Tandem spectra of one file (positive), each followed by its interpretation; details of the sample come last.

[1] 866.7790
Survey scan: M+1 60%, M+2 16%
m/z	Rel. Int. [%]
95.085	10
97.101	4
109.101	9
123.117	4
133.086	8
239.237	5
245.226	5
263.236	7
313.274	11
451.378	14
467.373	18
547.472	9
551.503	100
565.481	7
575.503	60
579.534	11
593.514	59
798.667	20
Assigned ions: 593.514 C37H69O5+, 551.503 C35H67O4+, 467.373 C28H51O5+. Best ion formula, uncertain: C53H104NO7+. tR 11.5 min. CE 35.

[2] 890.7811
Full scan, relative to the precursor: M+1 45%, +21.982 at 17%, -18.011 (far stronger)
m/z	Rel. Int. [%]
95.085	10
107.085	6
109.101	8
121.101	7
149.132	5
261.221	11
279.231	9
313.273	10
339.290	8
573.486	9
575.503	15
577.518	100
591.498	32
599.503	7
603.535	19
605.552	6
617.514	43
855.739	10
Main product ions: 617.514 C39H69O5+, 577.518 C37H69O4+. Best ion formula, uncertain: C55H104NO7+. tR 11.6 min. CE 35.

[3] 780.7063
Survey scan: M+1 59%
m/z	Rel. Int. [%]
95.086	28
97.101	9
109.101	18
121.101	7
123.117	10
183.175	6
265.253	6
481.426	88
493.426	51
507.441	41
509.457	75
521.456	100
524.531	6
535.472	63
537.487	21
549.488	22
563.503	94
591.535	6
Fragments: 563.503 C36H67O4+, 521.456 C33H61O4+. Level 3: TG 45:1 | C48H90O6 | [M+NH4]+. Only the total of carbons and double bonds is known. tR 11.6 min. CE 35.

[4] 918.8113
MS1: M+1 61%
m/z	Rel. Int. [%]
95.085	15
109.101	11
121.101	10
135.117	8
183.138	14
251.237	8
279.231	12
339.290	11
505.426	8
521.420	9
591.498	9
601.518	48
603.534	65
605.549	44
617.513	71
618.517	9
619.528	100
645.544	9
Fragments: 619.528 C39H71O5+, 617.513 C39H69O5+, 603.534 C39H71O4+, 601.518 C39H69O4+. Ion C57H108NO7+, likely [M+NH4]+ of C57H104O7; structure open. Class: Glycerolipids. tR 11.4 min. CE 35.

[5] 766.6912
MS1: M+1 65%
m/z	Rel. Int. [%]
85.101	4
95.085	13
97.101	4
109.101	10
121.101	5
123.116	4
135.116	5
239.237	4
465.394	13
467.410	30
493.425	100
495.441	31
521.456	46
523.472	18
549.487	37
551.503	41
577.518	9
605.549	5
Level 3: TG 44:1 | C47H88O6 | [M+NH4]+. Only the total of carbons and double bonds is known. tR 11.6 min. CE 35.

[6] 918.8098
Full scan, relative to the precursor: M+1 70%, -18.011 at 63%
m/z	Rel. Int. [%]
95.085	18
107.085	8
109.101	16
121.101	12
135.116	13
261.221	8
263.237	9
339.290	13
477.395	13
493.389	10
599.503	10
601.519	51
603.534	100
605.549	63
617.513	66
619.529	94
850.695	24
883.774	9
Main product ions: 619.529 C39H71O5+, 617.513 C39H69O5+, 603.534 C39H71O4+. The ion is C57H108NO7+. Class: Glycerolipids. tR 11.6 min. CE 35.

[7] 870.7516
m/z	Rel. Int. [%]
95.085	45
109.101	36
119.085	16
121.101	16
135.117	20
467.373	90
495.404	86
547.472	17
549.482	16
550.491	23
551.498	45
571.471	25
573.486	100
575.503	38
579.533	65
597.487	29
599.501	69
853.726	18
Peaks explained: 573.486 C37H65O4+, 467.373 C28H51O5+. Lipid: TG 52:5 (C55H96O6, [M+NH4]+). Sum composition; the individual chains are not resolved. tR 11.5 min. CE 35.

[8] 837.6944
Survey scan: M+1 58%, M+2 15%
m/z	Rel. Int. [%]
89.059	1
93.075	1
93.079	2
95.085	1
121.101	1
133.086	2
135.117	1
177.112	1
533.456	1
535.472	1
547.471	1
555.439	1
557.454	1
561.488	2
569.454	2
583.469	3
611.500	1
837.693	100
Assigned ions: 561.488 C36H65O4+, 547.471 C35H63O4+. Ion C52H94NaO6+, likely [M+Na]+ of C52H94O6; structure open. Class: Glycerolipids. tR 11.7 min. CE 35.

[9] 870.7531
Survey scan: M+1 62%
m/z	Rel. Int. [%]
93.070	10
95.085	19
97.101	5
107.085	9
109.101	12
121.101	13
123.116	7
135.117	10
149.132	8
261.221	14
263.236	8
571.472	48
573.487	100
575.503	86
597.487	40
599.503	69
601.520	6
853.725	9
Lipid: TG 52:5 (C55H96O6, [M+NH4]+). tR 11.7 min. CE 35.

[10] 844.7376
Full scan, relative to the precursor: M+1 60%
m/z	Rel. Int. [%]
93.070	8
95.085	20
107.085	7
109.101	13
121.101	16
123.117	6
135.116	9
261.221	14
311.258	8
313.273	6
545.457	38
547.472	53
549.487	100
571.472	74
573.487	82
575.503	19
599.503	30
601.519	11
Level 3: TG 50:4 | C53H94O6 | [M+NH4]+. Sum composition; the individual chains are not resolved. tR 11.7 min. CE 35.

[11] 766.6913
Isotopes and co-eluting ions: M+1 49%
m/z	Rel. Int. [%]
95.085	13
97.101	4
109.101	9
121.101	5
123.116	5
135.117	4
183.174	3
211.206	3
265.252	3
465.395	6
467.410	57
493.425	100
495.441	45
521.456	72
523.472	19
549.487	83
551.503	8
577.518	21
Assigned ions: 549.487 C35H65O4+, 521.456 C33H61O4+, 493.425 C31H57O4+, 467.410 C29H55O4+. triacylglycerol; TG 44:1; C47H88O6; [M+NH4]+. Sum composition; the individual chains are not resolved. tR 11.5 min. CE 35.

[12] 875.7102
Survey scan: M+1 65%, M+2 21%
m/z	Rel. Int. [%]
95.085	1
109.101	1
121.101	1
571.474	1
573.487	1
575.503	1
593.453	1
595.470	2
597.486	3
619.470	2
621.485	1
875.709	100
Fragments: 619.470 C39H64NaO4+, 573.487 C37H65O4+. Best ion formula, uncertain: C55H96NaO6+. tR 11.7 min. CE 35.

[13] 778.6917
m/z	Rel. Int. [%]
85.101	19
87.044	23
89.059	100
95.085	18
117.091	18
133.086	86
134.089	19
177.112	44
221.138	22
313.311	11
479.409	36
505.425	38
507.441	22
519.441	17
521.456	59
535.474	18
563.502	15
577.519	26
Main product ions: 521.456 C33H61O4+, 505.425 C32H57O4+. Best ion formula, uncertain: C48H92NO6+. tR 11.4 min. CE 35.

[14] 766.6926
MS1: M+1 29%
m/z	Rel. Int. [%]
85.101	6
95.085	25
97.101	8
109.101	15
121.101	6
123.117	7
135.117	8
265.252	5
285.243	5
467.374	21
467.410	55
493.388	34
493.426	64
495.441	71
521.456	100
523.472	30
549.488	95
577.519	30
Fragments: 549.488 C35H65O4+, 521.456 C33H61O4+, 495.441 C31H59O4+, 493.426 C31H57O4+. triacylglycerol; TG 44:1; C47H88O6; [M+NH4]+. Sum composition; the individual chains are not resolved. tR 11.4 min. CE 35.

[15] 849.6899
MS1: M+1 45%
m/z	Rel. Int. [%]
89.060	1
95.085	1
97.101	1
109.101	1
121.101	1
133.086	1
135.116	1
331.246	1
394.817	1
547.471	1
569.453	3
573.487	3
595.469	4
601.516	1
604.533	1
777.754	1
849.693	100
Main product ions: 573.487 C37H65O4+, 547.471 C35H63O4+. Best ion formula, uncertain: C53H94NaO6+. tR 11.5 min. CE 35.

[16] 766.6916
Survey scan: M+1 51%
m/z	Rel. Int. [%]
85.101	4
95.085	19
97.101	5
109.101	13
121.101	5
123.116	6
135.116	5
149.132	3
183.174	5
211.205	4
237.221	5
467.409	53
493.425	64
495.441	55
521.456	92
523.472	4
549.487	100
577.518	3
Main product ions: 549.487 C35H65O4+, 521.456 C33H61O4+, 495.441 C31H59O4+, 493.425 C31H57O4+, 467.409 C29H55O4+, 95.085 C7H11+. [M+NH4]+ of TG 44:1, C47H88O6 (rule-based lipid annotation). Only the total of carbons and double bonds is known. tR 11.4 min. CE 35.

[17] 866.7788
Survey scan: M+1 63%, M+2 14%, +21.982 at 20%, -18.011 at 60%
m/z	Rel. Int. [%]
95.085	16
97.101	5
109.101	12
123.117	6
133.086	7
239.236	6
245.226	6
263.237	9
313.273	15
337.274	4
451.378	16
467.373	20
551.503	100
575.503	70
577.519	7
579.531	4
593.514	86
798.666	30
Assigned ions: 593.514 C37H69O5+, 551.503 C35H67O4+, 467.373 C28H51O5+, 451.378 C28H51O4+. Best ion formula, uncertain: C53H104NO7+. tR 11.4 min. CE 35.

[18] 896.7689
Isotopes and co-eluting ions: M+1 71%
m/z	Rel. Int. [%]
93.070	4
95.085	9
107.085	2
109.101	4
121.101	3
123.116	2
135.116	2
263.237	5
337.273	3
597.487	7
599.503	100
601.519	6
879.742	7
Assigned ions: 599.503 C39H67O4+, 95.085 C7H11+. triacylglycerol; TG 54:6; C57H98O6; [M+NH4]+. tR 11.6 min. CE 35.

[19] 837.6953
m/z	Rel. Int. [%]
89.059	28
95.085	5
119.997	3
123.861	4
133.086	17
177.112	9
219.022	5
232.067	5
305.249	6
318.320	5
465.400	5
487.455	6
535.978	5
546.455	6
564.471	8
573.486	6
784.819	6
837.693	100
Best ion formula, uncertain: C52H94NaO6+. tR 11.6 min. CE 35.

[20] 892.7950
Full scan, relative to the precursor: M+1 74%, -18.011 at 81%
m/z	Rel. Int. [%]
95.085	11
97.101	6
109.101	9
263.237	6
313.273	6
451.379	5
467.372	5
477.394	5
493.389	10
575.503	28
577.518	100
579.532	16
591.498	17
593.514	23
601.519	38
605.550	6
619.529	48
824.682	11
Assigned ions: 619.529 C39H71O5+, 593.514 C37H69O5+, 577.518 C37H69O4+, 575.503 C37H67O4+. The ion is C55H106NO7+. Class: Glycerolipids. tR 11.6 min. CE 35.

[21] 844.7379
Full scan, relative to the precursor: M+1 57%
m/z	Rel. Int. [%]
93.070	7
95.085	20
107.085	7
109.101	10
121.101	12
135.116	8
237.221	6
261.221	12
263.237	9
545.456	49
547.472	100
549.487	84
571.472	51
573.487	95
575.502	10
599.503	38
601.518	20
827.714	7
Fragments: 573.487 C37H65O4+, 549.487 C35H65O4+, 547.472 C35H63O4+. Level 3: TG 50:4 | C53H94O6 | [M+NH4]+. Sum composition; the individual chains are not resolved. tR 11.6 min. CE 35.

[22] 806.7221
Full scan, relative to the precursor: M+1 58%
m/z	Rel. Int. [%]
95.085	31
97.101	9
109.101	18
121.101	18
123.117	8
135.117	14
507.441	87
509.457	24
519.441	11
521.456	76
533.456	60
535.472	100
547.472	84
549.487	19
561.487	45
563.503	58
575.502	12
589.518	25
Assigned ions: 535.472 C34H63O4+, 507.441 C32H59O4+. Level 3: TG 47:2 | C50H92O6 | [M+NH4]+. Sum composition; the individual chains are not resolved. tR 11.7 min. CE 35.

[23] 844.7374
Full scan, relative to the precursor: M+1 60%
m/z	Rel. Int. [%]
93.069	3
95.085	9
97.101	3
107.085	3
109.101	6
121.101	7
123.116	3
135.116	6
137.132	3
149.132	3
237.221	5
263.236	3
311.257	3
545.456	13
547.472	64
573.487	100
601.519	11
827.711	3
Fragment formulas: 573.487 C37H65O4+, 547.472 C35H63O4+. Level 3: TG 50:4 | C53H94O6 | [M+NH4]+. Only the total of carbons and double bonds is known. tR 11.5 min. CE 35.

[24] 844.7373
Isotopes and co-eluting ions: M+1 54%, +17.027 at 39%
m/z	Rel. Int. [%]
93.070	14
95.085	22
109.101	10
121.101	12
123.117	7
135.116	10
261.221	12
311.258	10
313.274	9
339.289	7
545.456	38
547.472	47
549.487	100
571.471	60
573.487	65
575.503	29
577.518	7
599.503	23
Fragments: 575.503 C37H67O4+, 573.487 C37H65O4+, 571.471 C37H63O4+, 549.487 C35H65O4+, 547.472 C35H63O4+, 545.456 C35H61O4+. [M+NH4]+ of TG 50:4, C53H94O6 (rule-based lipid annotation). Only the total of carbons and double bonds is known. tR 11.7 min. CE 35.

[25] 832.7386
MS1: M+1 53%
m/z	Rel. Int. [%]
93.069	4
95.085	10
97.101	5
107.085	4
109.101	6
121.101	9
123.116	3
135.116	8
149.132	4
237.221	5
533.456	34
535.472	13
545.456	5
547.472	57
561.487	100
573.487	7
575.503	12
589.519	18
Peaks explained: 589.519 C38H69O4+, 575.503 C37H67O4+, 561.487 C36H65O4+, 547.472 C35H63O4+, 535.472 C34H63O4+, 533.456 C34H61O4+. Lipid: TG 49:3 (C52H94O6, [M+NH4]+). Sum composition; the individual chains are not resolved. tR 11.7 min. CE 35.

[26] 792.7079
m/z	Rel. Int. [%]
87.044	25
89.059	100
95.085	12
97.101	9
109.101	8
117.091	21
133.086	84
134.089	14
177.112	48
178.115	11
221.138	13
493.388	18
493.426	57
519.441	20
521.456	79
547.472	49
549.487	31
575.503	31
Fragments: 521.456 C33H61O4+, 493.426 C31H57O4+. Best ion formula, uncertain: C49H94NO6+. tR 11.4 min. CE 35.

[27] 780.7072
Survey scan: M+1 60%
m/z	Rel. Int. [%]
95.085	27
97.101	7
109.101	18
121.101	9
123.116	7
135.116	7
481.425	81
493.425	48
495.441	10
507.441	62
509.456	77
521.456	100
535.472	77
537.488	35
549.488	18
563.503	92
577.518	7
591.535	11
Fragments: 563.503 C36H67O4+, 521.456 C33H61O4+, 509.456 C32H61O4+, 481.425 C30H57O4+. Lipid: TG 45:1 (C48H90O6, [M+NH4]+). tR 11.6 min. CE 35.

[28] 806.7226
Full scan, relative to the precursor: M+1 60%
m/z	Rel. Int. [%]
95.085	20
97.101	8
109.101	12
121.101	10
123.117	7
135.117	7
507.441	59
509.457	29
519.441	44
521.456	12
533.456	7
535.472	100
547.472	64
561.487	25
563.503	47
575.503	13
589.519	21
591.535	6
Fragment formulas: 563.503 C36H67O4+, 547.472 C35H63O4+, 535.472 C34H63O4+, 519.441 C33H59O4+, 509.457 C32H61O4+, 507.441 C32H59O4+. triacylglycerol; TG 47:2; C50H92O6; [M+NH4]+. Sum composition; the individual chains are not resolved. tR 11.6 min. CE 35.

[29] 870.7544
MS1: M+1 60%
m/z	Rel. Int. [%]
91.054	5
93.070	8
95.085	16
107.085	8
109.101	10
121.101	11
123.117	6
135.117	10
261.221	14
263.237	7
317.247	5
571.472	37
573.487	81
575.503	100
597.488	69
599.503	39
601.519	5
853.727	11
Main product ions: 597.488 C39H65O4+, 575.503 C37H67O4+, 573.487 C37H65O4+. Lipid: TG 52:5 (C55H96O6, [M+NH4]+). Sum composition; the individual chains are not resolved. tR 11.7 min. CE 35.

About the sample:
Sample origin: Homo sapiens
Instrument: Obitrap ID-X Tribrid
Study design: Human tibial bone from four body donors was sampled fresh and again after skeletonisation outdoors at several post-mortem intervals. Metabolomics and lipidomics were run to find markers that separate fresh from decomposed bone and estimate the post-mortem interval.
Time: 2-10 days (fresh, pre-placement)
Clinical group: deceased body donor
Material: tibial bone
Method: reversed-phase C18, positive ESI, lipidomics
Decomposition stage: Fresh
Project: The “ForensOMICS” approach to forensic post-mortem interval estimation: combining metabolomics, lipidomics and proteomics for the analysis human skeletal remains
